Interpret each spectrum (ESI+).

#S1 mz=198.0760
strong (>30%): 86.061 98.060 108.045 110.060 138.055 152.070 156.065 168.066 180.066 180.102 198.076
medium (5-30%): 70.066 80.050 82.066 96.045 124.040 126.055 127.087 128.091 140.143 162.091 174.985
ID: The ion is C9H12NO4+. RT = 7.1 min.
Peak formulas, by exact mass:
- 70.066: C4H8N+
- 80.050: C5H6N+
- 82.066: C5H8N+
- 86.061: C4H8NO+
- 96.045: C5H6NO+
- 98.060: C5H8NO+
- 108.045: C6H6NO+ loss of C3H6O3
- 110.060: C6H8NO+ loss of C3H4O3
- 124.040: C6H6NO2+ loss of C3H6O2
- 126.055: C6H8NO2+ loss of C3H4O2
- 138.055: C7H8NO2+ loss of C2H4O2
- 152.070: C8H10NO2+ loss of CH2O2
- 156.065: C7H10NO3+ loss of C2H2O
- 168.066: C8H10NO3+ loss of CH2O
- 180.066: C9H10NO3+ loss of H2O
- 198.076: C9H12NO4+ precursor

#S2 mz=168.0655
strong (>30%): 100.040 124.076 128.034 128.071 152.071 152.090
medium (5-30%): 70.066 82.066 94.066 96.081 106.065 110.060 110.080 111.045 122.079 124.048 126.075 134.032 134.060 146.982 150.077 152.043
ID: Ion C8H10NO3+, likely [M+H]+ of C8H9NO3; structure open. RT = 7.1 min.
Peak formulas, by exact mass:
- 70.066: C4H8N+ loss of C4H2O3
- 82.066: C5H8N+ loss of C3H2O3
- 94.066: C6H8N+ loss of C2H2O3
- 96.081: C6H10N+ loss of C2O3
- 100.040: C4H6NO2+ loss of C4H4O
- 106.065: C7H8N+ loss of CH2O3
- 110.060: C6H8NO+ loss of C2H2O2
- 111.045: C6H7O2+ loss of C2H3NO
- 124.076: C7H10NO+ loss of CO2
- 128.034: C5H6NO3+ loss of C3H4

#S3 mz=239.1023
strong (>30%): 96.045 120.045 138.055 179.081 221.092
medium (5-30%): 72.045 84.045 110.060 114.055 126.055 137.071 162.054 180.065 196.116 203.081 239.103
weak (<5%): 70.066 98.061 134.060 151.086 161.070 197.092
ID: The ion is C11H15N2O4+. RT = 6.9 min.
Peak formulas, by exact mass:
- 72.045: C3H6NO+
- 84.045: C4H6NO+
- 96.045: C5H6NO+
- 110.060: C6H8NO+
- 114.055: C5H8NO2+
- 120.045: C7H6NO+
- 126.055: C6H8NO2+
- 134.060: C8H8NO+
- 137.071: C7H9N2O+
- 138.055: C7H8NO2+
- 162.054: C9H8NO2+ loss of C2H7NO2
- 179.081: C9H11N2O2+ loss of C2H4O2
- 180.065: C9H10NO3+ loss of C2H5NO
- 203.081: C11H11N2O2+ loss of 2 H2O
- 221.092: C11H13N2O3+ loss of H2O
- 239.103: C11H15N2O4+ precursor

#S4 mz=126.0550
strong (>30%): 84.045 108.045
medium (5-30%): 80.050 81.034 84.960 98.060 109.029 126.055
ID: The ion is C6H8NO2+. May be an in-source fragment of S1. RT = 7.1 min.
Peak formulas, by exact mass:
- 80.050: C5H6N+ loss of CH2O2
- 81.034: C5H5O+ loss of CH3NO
- 84.045: C4H6NO+ loss of C2H2O
- 98.060: C5H8NO+ loss of CO
- 108.045: C6H6NO+ loss of H2O
- 109.029: C6H5O2+ loss of NH3
- 126.055: C6H8NO2+ precursor

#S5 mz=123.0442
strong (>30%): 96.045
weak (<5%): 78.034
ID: No confident match or formula. RT = 7.0 min

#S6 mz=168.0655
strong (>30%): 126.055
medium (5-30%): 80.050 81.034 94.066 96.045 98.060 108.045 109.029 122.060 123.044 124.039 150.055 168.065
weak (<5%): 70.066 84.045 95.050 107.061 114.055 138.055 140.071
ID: The ion is C8H10NO3+. RT = 6.9 min.
Peak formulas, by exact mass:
- 80.050: C5H6N+ loss of C3H4O3
- 81.034: C5H5O+ loss of C3H5NO2
- 94.066: C6H8N+ loss of C2H2O3
- 96.045: C5H6NO+ loss of C3H4O2
- 98.060: C5H8NO+ loss of C3H2O2
- 108.045: C6H6NO+ loss of C2H4O2
- 109.029: C6H5O2+ loss of C2H5NO
- 122.060: C7H8NO+ loss of CH2O2
- 123.044: C7H7O2+ loss of CH3NO
- 124.039: C6H6NO2+ loss of C2H4O
- 126.055: C6H8NO2+ loss of C2H2O
- 150.055: C8H8NO2+ loss of H2O
- 168.065: C8H10NO3+ precursor

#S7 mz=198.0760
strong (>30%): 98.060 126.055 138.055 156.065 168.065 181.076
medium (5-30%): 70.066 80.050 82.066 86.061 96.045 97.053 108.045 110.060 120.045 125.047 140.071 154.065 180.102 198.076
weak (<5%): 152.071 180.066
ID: The ion is C9H12NO4+. RT = 7.8 min.
Peak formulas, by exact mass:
- 70.066: C4H8N+
- 80.050: C5H6N+
- 82.066: C5H8N+
- 86.061: C4H8NO+
- 96.045: C5H6NO+
- 98.060: C5H8NO+
- 108.045: C6H6NO+ loss of C3H6O3
- 110.060: C6H8NO+ loss of C3H4O3
- 120.045: C7H6NO+ loss of C2H6O3
- 126.055: C6H8NO2+ loss of C3H4O2
- 138.055: C7H8NO2+ loss of C2H4O2
- 140.071: C7H10NO2+ loss of C2H2O2
- 152.071: C8H10NO2+ loss of CH2O2
- 156.065: C7H10NO3+ loss of C2H2O
- 168.065: C8H10NO3+ loss of CH2O
- 180.066: C9H10NO3+ loss of H2O
- 198.076: C9H12NO4+ precursor

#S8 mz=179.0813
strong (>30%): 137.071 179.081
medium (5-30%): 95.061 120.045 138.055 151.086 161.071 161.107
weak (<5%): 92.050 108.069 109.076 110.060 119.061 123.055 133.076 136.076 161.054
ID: The ion is C9H11N2O2+. RT = 7.7 min.
Peak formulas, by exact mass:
- 95.061: C5H7N2+ loss of C4H4O2
- 120.045: C7H6NO+ loss of C2H5NO
- 137.071: C7H9N2O+ loss of C2H2O
- 138.055: C7H8NO2+ loss of C2H3N
- 151.086: C8H11N2O+ loss of CO
- 161.071: C9H9N2O+ loss of H2O
- 179.081: C9H11N2O2+ precursor

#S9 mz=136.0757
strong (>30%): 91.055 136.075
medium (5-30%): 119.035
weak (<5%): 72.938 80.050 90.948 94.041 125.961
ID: The ion is C8H10NO+. Class: Benzene and substituted derivatives. RT = 7.0 min.
Peak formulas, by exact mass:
- 91.055: C7H7+ loss of CH3NO
- 136.075: C8H10NO+ precursor

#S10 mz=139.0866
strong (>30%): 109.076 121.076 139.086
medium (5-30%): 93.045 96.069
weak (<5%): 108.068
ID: The ion is C7H11N2O+. RT = 7.4 min.
Peak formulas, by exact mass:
- 93.045: C5H5N2+ loss of C2H6O
- 109.076: C6H9N2+ loss of CH2O
- 121.076: C7H9N2+ loss of H2O
- 139.086: C7H11N2O+ precursor

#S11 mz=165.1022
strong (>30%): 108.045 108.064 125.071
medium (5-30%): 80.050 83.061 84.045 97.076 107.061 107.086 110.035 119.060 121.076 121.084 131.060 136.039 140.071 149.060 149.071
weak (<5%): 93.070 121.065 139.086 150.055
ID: The ion is C9H13N2O+. RT = 7.1 min.
Peak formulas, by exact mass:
- 80.050: C5H6N+ loss of C4H7NO
- 83.061: C4H7N2+ loss of C5H6O
- 84.045: C4H6NO+ loss of C5H7N
- 93.070: C7H9+ loss of C2H4N2O
- 97.076: C5H9N2+ loss of C4H4O
- 107.061: C6H7N2+ loss of C3H6O
- 107.086: C8H11+ loss of CH2N2O
- 108.045: C6H6NO+ loss of C3H7N
- 119.060: C7H7N2+ loss of C2H6O
- 121.065: C8H9O+ loss of CH4N2
- 121.076: C7H9N2+ loss of C2H4O
- 125.071: C6H9N2O+ loss of C3H4
- 131.060: C8H7N2+ loss of CH6O
- 139.086: C7H11N2O+ loss of C2H2
- 149.071: C8H9N2O+ loss of CH4

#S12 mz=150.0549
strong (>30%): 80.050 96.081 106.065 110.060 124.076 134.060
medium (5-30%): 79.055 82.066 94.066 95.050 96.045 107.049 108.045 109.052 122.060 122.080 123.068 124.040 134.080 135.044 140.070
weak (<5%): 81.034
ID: The ion is C8H8NO2+. RT = 7.7 min.
Peak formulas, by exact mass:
- 79.055: C6H7+ loss of C2HNO2
- 80.050: C5H6N+ loss of C3H2O2
- 81.034: C5H5O+ loss of C3H3NO
- 94.066: C6H8N+ loss of C2O2
- 95.050: C6H7O+ loss of C2HNO
- 96.045: C5H6NO+ loss of C3H2O
- 106.065: C7H8N+ loss of CO2
- 107.049: C7H7O+ loss of HNCO
- 108.045: C6H6NO+ loss of C2H2O
- 109.052: C6H7NO+•
- 122.060: C7H8NO+ loss of CO
- 124.040: C6H6NO2+ loss of C2H2

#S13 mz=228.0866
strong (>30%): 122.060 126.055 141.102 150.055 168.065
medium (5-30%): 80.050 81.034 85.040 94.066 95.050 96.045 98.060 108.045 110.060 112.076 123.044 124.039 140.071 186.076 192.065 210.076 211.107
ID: The ion is C10H14NO5+. RT = 7.6 min.
Peak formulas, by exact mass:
- 80.050: C5H6N+
- 81.034: C5H5O+
- 94.066: C6H8N+
- 95.050: C6H7O+
- 96.045: C5H6NO+
- 98.060: C5H8NO+
- 108.045: C6H6NO+
- 110.060: C6H8NO+
- 112.076: C6H10NO+
- 122.060: C7H8NO+
- 123.044: C7H7O2+
- 124.039: C6H6NO2+
- 126.055: C6H8NO2+
- 140.071: C7H10NO2+ loss of C3H4O3
- 150.055: C8H8NO2+ loss of C2H6O3
- 168.065: C8H10NO3+ loss of C2H4O2
- 186.076: C8H12NO4+ loss of C2H2O
- 192.065: C10H10NO3+ loss of 2 H2O
- 210.076: C10H12NO4+ loss of H2O

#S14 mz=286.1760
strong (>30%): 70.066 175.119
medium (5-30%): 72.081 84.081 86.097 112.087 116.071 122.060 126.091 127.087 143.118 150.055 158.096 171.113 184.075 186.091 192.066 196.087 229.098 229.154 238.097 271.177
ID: Ion C13H24N3O4+, likely [M+H]+ of C13H23N3O4; structure open. RT = 7.5 min.
Peak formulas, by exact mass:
- 70.066: C4H8N+
- 72.081: C4H10N+
- 84.081: C5H10N+
- 86.097: C5H12N+
- 112.087: C5H10N3+
- 116.071: C5H10NO2+
- 122.060: C7H8NO+
- 126.091: C7H12NO+
- 127.087: C6H11N2O+
- 143.118: C7H15N2O+
- 150.055: C8H8NO2+
- 158.096: C11H12N+
- 171.113: C8H15N2O2+
- 229.154: C11H21N2O3+ loss of C2H3NO

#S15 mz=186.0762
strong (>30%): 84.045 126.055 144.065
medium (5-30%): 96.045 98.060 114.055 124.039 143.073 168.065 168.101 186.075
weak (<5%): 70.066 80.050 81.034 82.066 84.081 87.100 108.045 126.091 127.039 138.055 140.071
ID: The ion is C8H12NO4+. RT = 7.8 min.
Peak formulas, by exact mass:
- 70.066: C4H8N+
- 80.050: C5H6N+
- 84.045: C4H6NO+
- 96.045: C5H6NO+ loss of C3H6O3
- 98.060: C5H8NO+ loss of C3H4O3
- 114.055: C5H8NO2+ loss of C3H4O2
- 124.039: C6H6NO2+ loss of C2H6O2
- 126.055: C6H8NO2+ loss of C2H4O2
- 140.071: C7H10NO2+ loss of CH2O2
- 144.065: C6H10NO3+ loss of C2H2O
- 168.065: C8H10NO3+ loss of H2O
- 186.075: C8H12NO4+ precursor

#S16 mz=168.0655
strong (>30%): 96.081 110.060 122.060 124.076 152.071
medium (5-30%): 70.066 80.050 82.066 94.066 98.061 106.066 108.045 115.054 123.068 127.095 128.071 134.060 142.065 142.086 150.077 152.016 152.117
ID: The ion is C8H10NO3+. RT = 7.6 min.
Peak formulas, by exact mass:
- 70.066: C4H8N+ loss of C4H2O3
- 80.050: C5H6N+ loss of C3H4O3
- 82.066: C5H8N+ loss of C3H2O3
- 94.066: C6H8N+ loss of C2H2O3
- 96.081: C6H10N+ loss of C2O3
- 98.061: C5H8NO+ loss of C3H2O2
- 106.066: C7H8N+ loss of CH2O3
- 108.045: C6H6NO+ loss of C2H4O2
- 110.060: C6H8NO+ loss of C2H2O2
- 122.060: C7H8NO+ loss of CH2O2
- 124.076: C7H10NO+ loss of CO2

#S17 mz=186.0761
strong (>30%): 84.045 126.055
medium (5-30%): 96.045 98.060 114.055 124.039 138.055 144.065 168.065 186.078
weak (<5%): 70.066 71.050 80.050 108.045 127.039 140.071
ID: The ion is C8H12NO4+. RT = 7.3 min.
Peak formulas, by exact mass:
- 84.045: C4H6NO+
- 96.045: C5H6NO+ loss of C3H6O3
- 98.060: C5H8NO+ loss of C3H4O3
- 114.055: C5H8NO2+ loss of C3H4O2
- 124.039: C6H6NO2+ loss of C2H6O2
- 126.055: C6H8NO2+ loss of C2H4O2
- 138.055: C7H8NO2+ loss of CH4O2
- 144.065: C6H10NO3+ loss of C2H2O
- 168.065: C8H10NO3+ loss of H2O
- 186.078: C8H12NO4+ precursor

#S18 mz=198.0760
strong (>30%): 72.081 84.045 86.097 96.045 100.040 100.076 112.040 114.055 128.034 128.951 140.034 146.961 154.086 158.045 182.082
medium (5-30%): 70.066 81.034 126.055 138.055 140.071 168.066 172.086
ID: The ion is C9H12NO4+. RT = 7.4 min.
Peak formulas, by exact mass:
- 70.066: C4H8N+
- 81.034: C5H5O+
- 84.045: C4H6NO+
- 96.045: C5H6NO+
- 100.040: C4H6NO2+ loss of C5H6O2
- 100.076: C5H10NO+ loss of C4H2O3
- 112.040: C5H6NO2+ loss of C4H6O2
- 114.055: C5H8NO2+ loss of C4H4O2
- 126.055: C6H8NO2+ loss of C3H4O2
- 128.034: C5H6NO3+ loss of C4H6O
- 138.055: C7H8NO2+ loss of C2H4O2
- 140.034: C6H6NO3+ loss of C3H6O
- 140.071: C7H10NO2+ loss of C2H2O2
- 154.086: C8H12NO2+ loss of CO2
- 158.045: C6H8NO4+ loss of C3H4
- 168.066: C8H10NO3+ loss of CH2O

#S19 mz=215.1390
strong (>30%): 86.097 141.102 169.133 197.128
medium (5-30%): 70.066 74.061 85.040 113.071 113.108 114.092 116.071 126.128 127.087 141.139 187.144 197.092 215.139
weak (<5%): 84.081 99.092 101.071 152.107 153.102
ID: Ion C10H19N2O3+, likely [M+H]+ of C10H18N2O3; structure open. RT = 6.9 min.
Structure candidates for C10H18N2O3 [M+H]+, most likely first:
- CC(C)CC1NC(=O)C(C(C)O)NC1=O (0.23)
- 3-butan-2-yl-6-(1-hydroxyethyl)piperazine-2,5-dione, CCC(C)C1NC(=O)C(C(C)O)NC1=O (in silico) (0.10)
- CC(C)CC1NC(C(C)C(=O)O)NC1=O (0.03)
- none of these (0.64)
Peak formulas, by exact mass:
- 70.066: C4H8N+
- 74.061: C3H8NO+
- 85.040: C3H5N2O+
- 86.097: C5H12N+
- 113.071: C5H9N2O+
- 113.108: C6H13N2+
- 114.092: C6H12NO+
- 116.071: C5H10NO2+ loss of C5H9NO
- 126.128: C8H16N+ loss of C2H3NO3
- 127.087: C6H11N2O+ loss of C4H8O2
- 141.102: C7H13N2O+ loss of C3H6O2
- 141.139: C8H17N2+ loss of C2H2O3
- 153.102: C8H13N2O+ loss of C2H6O2
- 169.133: C9H17N2O+ loss of CH2O2
- 187.144: C9H19N2O2+ loss of CO
- 197.128: C10H17N2O2+ loss of H2O
- 215.139: C10H19N2O3+ precursor

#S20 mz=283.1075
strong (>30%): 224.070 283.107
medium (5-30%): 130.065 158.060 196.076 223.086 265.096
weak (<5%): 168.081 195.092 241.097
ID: The ion is C16H15N2O3+. RT = 7.7 min.
Peak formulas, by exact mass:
- 130.065: C9H8N+
- 158.060: C10H8NO+
- 196.076: C13H10NO+ loss of C3H5NO2
- 223.086: C14H11N2O+ loss of C2H4O2
- 224.070: C14H10NO2+ loss of C2H5NO
- 283.107: C16H15N2O3+ precursor

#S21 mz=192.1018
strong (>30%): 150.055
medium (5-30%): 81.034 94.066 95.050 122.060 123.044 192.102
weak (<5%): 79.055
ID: The ion is C11H14NO2+. RT = 6.9 min.
Peak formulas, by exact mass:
- 81.034: C5H5O+
- 94.066: C6H8N+ loss of C5H6O2
- 95.050: C6H7O+ loss of C5H7NO
- 122.060: C7H8NO+ loss of C4H6O
- 123.044: C7H7O2+ loss of C4H7N
- 150.055: C8H8NO2+ loss of C3H6
- 192.102: C11H14NO2+ precursor

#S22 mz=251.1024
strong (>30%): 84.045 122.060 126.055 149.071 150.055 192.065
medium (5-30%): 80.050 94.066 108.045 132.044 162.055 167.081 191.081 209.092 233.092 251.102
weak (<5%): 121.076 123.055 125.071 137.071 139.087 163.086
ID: The ion is C12H15N2O4+. RT = 6.9 min.
Peak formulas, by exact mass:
- 80.050: C5H6N+
- 84.045: C4H6NO+
- 94.066: C6H8N+
- 108.045: C6H6NO+
- 122.060: C7H8NO+
- 123.055: C6H7N2O+
- 126.055: C6H8NO2+
- 132.044: C8H6NO+
- 139.087: C7H11N2O+
- 149.071: C8H9N2O+
- 150.055: C8H8NO2+
- 162.055: C9H8NO2+ loss of C3H7NO2
- 167.081: C8H11N2O2+ loss of C4H4O2
- 191.081: C10H11N2O2+ loss of C2H4O2
- 192.065: C10H10NO3+ loss of C2H5NO
- 209.092: C10H13N2O3+ loss of C2H2O
- 233.092: C12H13N2O3+ loss of H2O
- 251.102: C12H15N2O4+ precursor

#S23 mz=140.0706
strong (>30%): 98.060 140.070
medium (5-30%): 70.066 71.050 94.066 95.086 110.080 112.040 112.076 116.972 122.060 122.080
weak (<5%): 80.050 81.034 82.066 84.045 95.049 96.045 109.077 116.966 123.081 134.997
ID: The ion is C7H10NO2+. RT = 7.4 min.
Peak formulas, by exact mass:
- 70.066: C4H8N+ loss of C3H2O2
- 71.050: C4H7O+ loss of C3H3NO
- 80.050: C5H6N+ loss of C2H4O2
- 84.045: C4H6NO+ loss of C3H4O
- 94.066: C6H8N+ loss of CH2O2
- 95.049: C6H7O+ loss of CH3NO
- 98.060: C5H8NO+ loss of C2H2O
- 112.040: C5H6NO2+ loss of C2H4
- 112.076: C6H10NO+ loss of CO
- 122.060: C7H8NO+ loss of H2O
- 140.070: C7H10NO2+ precursor

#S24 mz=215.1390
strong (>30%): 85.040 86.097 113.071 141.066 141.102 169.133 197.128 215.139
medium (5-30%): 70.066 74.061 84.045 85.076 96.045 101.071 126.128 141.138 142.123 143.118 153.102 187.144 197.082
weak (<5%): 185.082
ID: Ion C10H19N2O3+, likely [M+H]+ of C10H18N2O3; structure open. RT = 7.4 min.
Structure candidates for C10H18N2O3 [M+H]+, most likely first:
- CC(C)CC1NC(=O)C(C(C)O)NC1=O (0.19)
- 3-butan-2-yl-6-(1-hydroxyethyl)piperazine-2,5-dione, CCC(C)C1NC(=O)C(C(C)O)NC1=O (in silico) (0.05)
- none of these (0.76)
Peak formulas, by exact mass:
- 70.066: C4H8N+
- 74.061: C3H8NO+
- 84.045: C4H6NO+
- 85.040: C3H5N2O+
- 85.076: C4H9N2+
- 86.097: C5H12N+
- 96.045: C5H6NO+
- 101.071: C4H9N2O+
- 113.071: C5H9N2O+
- 126.128: C8H16N+ loss of C2H3NO3
- 141.066: C6H9N2O2+ loss of C4H10O
- 141.102: C7H13N2O+ loss of C3H6O2
- 141.138: C8H17N2+ loss of C2H2O3
- 142.123: C8H16NO+ loss of C2H3NO2
- 143.118: C7H15N2O+ loss of C3H4O2
- 153.102: C8H13N2O+ loss of C2H6O2
- 169.133: C9H17N2O+ loss of CH2O2
- 187.144: C9H19N2O2+ loss of CO
- 197.128: C10H17N2O2+ loss of H2O
- 215.139: C10H19N2O3+ precursor

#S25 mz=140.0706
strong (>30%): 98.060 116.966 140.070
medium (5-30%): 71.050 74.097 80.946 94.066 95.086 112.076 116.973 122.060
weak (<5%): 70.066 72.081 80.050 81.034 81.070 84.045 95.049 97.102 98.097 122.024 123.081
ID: The ion is C7H10NO2+. RT = 7.0 min.
Peak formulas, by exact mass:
- 71.050: C4H7O+ loss of C3H3NO
- 80.050: C5H6N+ loss of C2H4O2
- 94.066: C6H8N+ loss of CH2O2
- 98.060: C5H8NO+ loss of C2H2O
- 112.076: C6H10NO+ loss of CO
- 122.060: C7H8NO+ loss of H2O
- 140.070: C7H10NO2+ precursor

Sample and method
Acquired on: Q Exactive
This injection: medium: YMS; extract: methanol; run type: medium control
Title: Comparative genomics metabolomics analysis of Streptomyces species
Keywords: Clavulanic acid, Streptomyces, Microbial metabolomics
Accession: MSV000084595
